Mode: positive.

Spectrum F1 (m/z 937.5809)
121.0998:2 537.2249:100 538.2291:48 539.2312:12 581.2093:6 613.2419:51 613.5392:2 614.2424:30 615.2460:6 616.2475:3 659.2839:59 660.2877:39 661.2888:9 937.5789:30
Not annotated. It comes off at 13.1 min.

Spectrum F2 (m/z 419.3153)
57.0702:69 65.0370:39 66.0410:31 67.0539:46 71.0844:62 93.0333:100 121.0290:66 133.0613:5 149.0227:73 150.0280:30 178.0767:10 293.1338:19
Tentative: Diisononyl phthalate (C26H42O4, [M+H]+), CC(C)CCCCCCOC(=O)c1ccccc1C(=O)OCCCCCCC(C)C, or a close isomer. Class: Benzenoids / Benzene and substituted derivatives. It comes off at 13.3 min.
Peak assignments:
149.0227 = C8H5O3+
121.0290 = C7H5O2+
93.0333 = C6H5O+
57.0702 = C4H9+

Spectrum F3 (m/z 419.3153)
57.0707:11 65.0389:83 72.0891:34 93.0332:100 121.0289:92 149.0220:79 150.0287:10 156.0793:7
Tentative: Diisononyl phthalate (C26H42O4, [M+H]+), CC(C)CCCCCCOC(=O)c1ccccc1C(=O)OCCCCCCC(C)C, or a close isomer. Compound class: Benzenoids > Benzene and substituted derivatives. It comes off at 13.3 min.
Peak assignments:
121.0289 = C7H5O2+
93.0332 = C6H5O+
65.0389 = C5H5+
57.0707 = C4H9+

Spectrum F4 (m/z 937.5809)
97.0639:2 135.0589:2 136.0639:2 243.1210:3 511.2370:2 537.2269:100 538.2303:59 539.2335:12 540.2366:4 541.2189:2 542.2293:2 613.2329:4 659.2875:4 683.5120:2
Not annotated. It comes off at 12.9 min.

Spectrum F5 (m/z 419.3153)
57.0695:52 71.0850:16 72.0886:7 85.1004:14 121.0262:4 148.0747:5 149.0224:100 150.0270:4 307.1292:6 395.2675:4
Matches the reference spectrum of Diisononyl phthalate. Formula C26H42O4, ion [M+H]+, structure CC(C)CCCCCCOC(=O)c1ccccc1C(=O)OCCCCCCC(C)C. Regioisomers cannot be ruled out by MS2. It comes off at 13.2 min.
Peak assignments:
149.0224 = C8H5O3+
85.1004 = C6H13+
71.0850 = C5H11+
57.0695 = C4H9+

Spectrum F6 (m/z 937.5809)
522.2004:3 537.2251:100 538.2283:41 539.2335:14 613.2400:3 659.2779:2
Unknown. It comes off at 13.0 min.

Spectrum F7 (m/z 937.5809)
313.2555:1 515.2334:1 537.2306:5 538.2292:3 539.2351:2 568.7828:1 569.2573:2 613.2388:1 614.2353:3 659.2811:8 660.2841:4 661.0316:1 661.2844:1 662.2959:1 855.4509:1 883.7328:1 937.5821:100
No confident match or formula. It comes off at 13.0 min.

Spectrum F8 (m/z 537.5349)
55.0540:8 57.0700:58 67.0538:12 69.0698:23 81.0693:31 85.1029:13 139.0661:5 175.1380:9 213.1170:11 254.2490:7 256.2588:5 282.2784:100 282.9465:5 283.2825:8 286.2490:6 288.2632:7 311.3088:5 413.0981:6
Likely formula C34H68N2O2 ([M+H]+, ion C34H69N2O2+). (p = 0.94). It comes off at 12.8 min.
Peak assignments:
282.2784 = C18H36NO+
254.2490 = C16H32NO+
81.0693 = C6H9+
69.0698 = C5H9+
67.0538 = C5H7+
57.0700 = C4H9+
55.0540 = C4H7+
Candidates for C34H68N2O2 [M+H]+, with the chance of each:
0.46 N-[2-(hexadecanoylamino)ethyl]hexadecanamide, CCCCCCCCCCCCCCCC(=O)NCCNC(=O)CCCCCCCCCCCCCCC
0.54 none of these

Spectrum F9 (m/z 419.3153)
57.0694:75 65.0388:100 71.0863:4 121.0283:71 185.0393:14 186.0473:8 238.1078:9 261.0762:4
Likely formula C26H42O4 ([M+H]+, ion C26H43O4+). (p = 0.96). It comes off at 13.0 min.
Peak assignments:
121.0283 = C7H5O2+
65.0388 = C5H5+
57.0694 = C4H9+

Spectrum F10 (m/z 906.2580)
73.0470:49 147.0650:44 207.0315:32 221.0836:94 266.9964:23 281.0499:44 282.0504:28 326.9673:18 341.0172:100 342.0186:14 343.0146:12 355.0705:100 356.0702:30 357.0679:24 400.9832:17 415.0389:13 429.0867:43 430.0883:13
Unknown. It comes off at 13.2 min.

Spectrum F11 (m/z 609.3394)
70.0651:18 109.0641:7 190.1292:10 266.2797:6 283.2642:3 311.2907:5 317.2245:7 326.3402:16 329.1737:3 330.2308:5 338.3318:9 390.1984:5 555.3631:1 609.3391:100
Not annotated. It comes off at 13.1 min.

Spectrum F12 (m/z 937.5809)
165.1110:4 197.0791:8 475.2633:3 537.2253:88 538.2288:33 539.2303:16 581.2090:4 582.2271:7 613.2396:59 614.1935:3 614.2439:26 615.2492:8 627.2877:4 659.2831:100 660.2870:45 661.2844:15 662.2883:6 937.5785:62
No confident match or formula. It comes off at 12.9 min.

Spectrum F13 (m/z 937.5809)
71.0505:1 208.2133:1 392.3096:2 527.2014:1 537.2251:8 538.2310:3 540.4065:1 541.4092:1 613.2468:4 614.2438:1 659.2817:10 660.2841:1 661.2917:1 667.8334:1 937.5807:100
No confident match or formula. It comes off at 13.2 min.

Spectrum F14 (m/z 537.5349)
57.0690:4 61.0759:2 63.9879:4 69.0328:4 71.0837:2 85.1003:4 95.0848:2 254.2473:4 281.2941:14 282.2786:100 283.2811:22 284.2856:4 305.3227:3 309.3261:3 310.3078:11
Likely formula C34H68N2O2 ([M+H]+, ion C34H69N2O2+). (p = 0.97). It comes off at 12.8 min.
Peak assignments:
282.2786 = C18H36NO+
281.2941 = C18H37N2+
254.2473 = C16H32NO+
69.0328 = C4H5O+
Candidates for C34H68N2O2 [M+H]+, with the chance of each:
0.50 N-[2-(hexadecanoylamino)ethyl]hexadecanamide, CCCCCCCCCCCCCCCC(=O)NCCNC(=O)CCCCCCCCCCCCCCC
0.50 none of these

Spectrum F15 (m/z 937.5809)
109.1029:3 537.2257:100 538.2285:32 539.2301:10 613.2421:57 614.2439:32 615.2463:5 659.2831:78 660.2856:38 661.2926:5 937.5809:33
Unassigned. It comes off at 13.2 min.

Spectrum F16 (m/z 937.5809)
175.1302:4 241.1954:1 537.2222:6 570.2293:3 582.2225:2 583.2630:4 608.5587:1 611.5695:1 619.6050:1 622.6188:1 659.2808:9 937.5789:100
Unknown. It comes off at 12.8 min.

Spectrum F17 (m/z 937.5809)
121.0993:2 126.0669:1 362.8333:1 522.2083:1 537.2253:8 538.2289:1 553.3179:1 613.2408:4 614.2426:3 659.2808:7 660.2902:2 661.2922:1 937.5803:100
No annotation. It comes off at 13.1 min.

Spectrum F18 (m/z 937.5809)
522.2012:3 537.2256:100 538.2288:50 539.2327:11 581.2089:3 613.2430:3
No annotation. It comes off at 13.0 min.

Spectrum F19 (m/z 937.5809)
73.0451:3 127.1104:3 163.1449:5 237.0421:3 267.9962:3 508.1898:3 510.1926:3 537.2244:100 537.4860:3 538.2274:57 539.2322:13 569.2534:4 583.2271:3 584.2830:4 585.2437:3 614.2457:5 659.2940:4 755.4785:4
Not annotated. It comes off at 13.4 min.

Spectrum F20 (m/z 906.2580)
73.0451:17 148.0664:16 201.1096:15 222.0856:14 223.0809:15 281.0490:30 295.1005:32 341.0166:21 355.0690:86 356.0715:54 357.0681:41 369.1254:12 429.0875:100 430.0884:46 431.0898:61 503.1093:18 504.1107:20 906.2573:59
No annotation. It comes off at 13.2 min.

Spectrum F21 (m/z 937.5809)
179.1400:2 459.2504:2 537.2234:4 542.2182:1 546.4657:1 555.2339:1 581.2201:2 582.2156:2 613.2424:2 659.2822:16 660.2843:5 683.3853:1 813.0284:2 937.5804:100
Not annotated. It comes off at 12.7 min.

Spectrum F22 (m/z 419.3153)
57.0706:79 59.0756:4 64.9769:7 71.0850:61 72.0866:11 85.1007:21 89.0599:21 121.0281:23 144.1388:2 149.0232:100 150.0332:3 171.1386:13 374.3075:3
[M+H]+, C26H42O4, O=C(OCCCCCCC(C)C)c1ccccc1C(=O)OCCCCCCC(C)C, Diisononyl phthalate [level 2] Regioisomers cannot be ruled out by MS2. Compound class: Benzenoids > Benzene and substituted derivatives. It comes off at 12.9 min.
Peak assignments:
149.0232 = C8H5O3+
121.0281 = C7H5O2+
85.1007 = C6H13+
71.0850 = C5H11+
57.0706 = C4H9+

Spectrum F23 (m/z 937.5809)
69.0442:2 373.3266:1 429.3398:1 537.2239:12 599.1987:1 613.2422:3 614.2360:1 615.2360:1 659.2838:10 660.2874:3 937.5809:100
Unknown. It comes off at 13.1 min.

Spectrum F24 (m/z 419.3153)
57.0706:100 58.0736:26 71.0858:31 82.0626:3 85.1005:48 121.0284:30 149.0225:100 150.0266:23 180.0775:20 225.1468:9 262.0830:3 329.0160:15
Tentative: Diisononyl phthalate (C26H42O4, [M+H]+), CC(C)CCCCCCOC(=O)c1ccccc1C(=O)OCCCCCCC(C)C, or a close isomer. Compound class: Benzene and substituted derivatives. It comes off at 13.4 min.
Peak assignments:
149.0225 = C8H5O3+
121.0284 = C7H5O2+
85.1005 = C6H13+
71.0858 = C5H11+
57.0706 = C4H9+

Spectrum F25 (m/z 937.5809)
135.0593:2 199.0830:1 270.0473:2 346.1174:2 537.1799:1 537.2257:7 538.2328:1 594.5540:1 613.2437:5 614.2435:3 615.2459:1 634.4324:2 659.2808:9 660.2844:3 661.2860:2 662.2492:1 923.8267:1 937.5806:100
Unassigned. It comes off at 13.0 min.

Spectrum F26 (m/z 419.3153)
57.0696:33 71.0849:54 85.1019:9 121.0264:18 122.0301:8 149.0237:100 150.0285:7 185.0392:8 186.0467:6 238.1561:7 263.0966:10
[M+H]+, C26H42O4, CC(C)CCCCCCOC(=O)c1ccccc1C(=O)OCCCCCCC(C)C, Diisononyl phthalate [level 2] Ambiguous: Maxacalcitol (C=C1C(=CC=C2CCCC3(C)C2CCC3C(C)OCCC(C)(C)O)CC(O)CC1O) fits too. (Benzenoids / Benzene and substituted derivatives). It comes off at 13.0 min.
Peak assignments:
149.0237 = C8H5O3+
85.1019 = C6H13+
71.0849 = C5H11+
57.0696 = C4H9+

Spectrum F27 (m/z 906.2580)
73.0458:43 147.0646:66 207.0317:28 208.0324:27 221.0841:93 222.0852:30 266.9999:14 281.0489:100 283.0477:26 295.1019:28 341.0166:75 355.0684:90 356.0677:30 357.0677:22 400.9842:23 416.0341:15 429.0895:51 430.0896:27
Unassigned. It comes off at 13.2 min.

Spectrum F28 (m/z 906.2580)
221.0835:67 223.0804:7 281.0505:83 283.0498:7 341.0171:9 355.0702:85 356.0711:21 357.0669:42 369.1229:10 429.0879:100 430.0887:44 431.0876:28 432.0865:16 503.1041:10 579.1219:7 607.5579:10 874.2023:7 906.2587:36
No annotation. It comes off at 13.1 min.

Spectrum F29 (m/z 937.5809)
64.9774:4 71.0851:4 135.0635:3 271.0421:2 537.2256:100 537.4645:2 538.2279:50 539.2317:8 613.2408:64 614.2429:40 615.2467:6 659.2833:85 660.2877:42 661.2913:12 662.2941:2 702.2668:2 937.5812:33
No confident match or formula. It comes off at 13.0 min.

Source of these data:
Species: Tunicata
MS platform: 6545 Q-TOF LC/MS
Preparation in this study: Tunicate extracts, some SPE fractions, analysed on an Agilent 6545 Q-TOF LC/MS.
Material: tunicate
Method: Agilent 6545 Q-TOF LC/MS
Data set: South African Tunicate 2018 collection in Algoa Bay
